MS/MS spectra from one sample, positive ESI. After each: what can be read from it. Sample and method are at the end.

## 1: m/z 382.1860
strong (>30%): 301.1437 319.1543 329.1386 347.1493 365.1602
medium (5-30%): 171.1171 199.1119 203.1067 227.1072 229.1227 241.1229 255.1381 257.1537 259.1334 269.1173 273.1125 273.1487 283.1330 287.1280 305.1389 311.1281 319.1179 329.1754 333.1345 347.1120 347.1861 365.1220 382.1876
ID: Ion formula C19H28NO7+; adduct and structure open. Estimated probability 1.00. tR 5.4 min.
Peak formulas, by exact mass: 382.1876: precursor; 365.1602: C19H25O7+ (loss of NH3); 347.1493: C19H23O6+ (loss of H2O + NH3); 333.1345: C18H21O6+ (loss of CH7NO); 329.1386: C19H21O5+ (loss of 2 H2O + NH3); 319.1543: C18H23O5+ (loss of CH5NO2); 319.1179: C17H19O6+ (loss of C2H9NO); 311.1281: C19H19O4+ (loss of H9NO3); 305.1389: C17H21O5+ (loss of C2H7NO2); 301.1437: C18H21O4+ (loss of CH7NO3); 287.1280: C17H19O4+ (loss of C2H9NO3); 283.1330: C18H19O3+ (loss of CH9NO4); 273.1487: C17H21O3+; 273.1125: C16H17O4+; 269.1173: C17H17O3+; 259.1334: C16H19O3+; 257.1537: C17H21O2+; 255.1381: C17H19O2+; 241.1229: C16H17O2+; 229.1227: C15H17O2+; 203.1067: C13H15O2+; 199.1119: C14H15O+; 171.1171: C13H15+

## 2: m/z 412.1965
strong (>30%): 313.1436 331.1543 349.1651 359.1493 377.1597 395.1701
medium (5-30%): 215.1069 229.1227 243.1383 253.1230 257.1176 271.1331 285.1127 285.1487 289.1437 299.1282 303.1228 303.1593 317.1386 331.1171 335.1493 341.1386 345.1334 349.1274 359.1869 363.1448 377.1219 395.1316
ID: Ion C20H30NO8+, likely [M+NH4]+ of C20H26O8; structure open. Estimated probability 0.97. tR 5.4 min.
Peak formulas, by exact mass: 395.1701: C20H27O8+ (loss of NH3); 377.1597: C20H25O7+ (loss of H2O + NH3); 363.1448: C19H23O7+ (loss of CH7NO); 359.1493: C20H23O6+ (loss of 2 H2O + NH3); 349.1651: C19H25O6+ (loss of CH5NO2); 345.1334: C19H21O6+ (loss of CH9NO2); 341.1386: C20H21O5+ (loss of H9NO3); 335.1493: C18H23O6+ (loss of C2H7NO2); 331.1543: C19H23O5+ (loss of CH7NO3); 331.1171: C18H19O6+ (loss of C2H11NO2); 317.1386: C18H21O5+ (loss of C2H9NO3); 313.1436: C19H21O4+ (loss of CH9NO4); 303.1593: C18H23O4+; 303.1228: C17H19O5+; 299.1282: C18H19O4+; 289.1437: C17H21O4+; 285.1487: C18H21O3+; 285.1127: C17H17O4+; 271.1331: C17H19O3+; 253.1230: C17H17O2+; 243.1383: C16H19O2+; 229.1227: C15H17O2+; 215.1069: C14H15O2+

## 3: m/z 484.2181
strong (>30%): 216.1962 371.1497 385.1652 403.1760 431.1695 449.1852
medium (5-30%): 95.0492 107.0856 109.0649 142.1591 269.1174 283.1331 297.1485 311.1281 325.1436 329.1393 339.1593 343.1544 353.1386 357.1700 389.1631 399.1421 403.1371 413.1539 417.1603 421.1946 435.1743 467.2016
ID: Ion formula C23H34NO10+; adduct and structure open. Estimated probability 0.99. tR 5.5 min.
Peak formulas, by exact mass: 431.1695: C23H27O8+ (loss of 2 H2O + NH3); 421.1946: C18H31NO10+•; 403.1760: C22H27O7+ (loss of CH7NO3); 385.1652: C22H25O6+ (loss of CH9NO4); 371.1497: C21H23O6+; 357.1700: C21H25O5+; 353.1386: C21H21O5+; 343.1544: C20H23O5+; 339.1593: C21H23O4+; 325.1436: C20H21O4+; 216.1962: C12H26NO2+; 109.0649: C7H9O+; 107.0856: C8H11+; 95.0492: C6H7O+

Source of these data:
Source given for the study: Ocean Environmental Samples
MS platform: Q Exactive
Study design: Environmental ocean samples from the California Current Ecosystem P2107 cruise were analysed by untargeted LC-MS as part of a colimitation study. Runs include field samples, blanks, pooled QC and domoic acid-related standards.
This injection: method: Q Exactive
Dataset: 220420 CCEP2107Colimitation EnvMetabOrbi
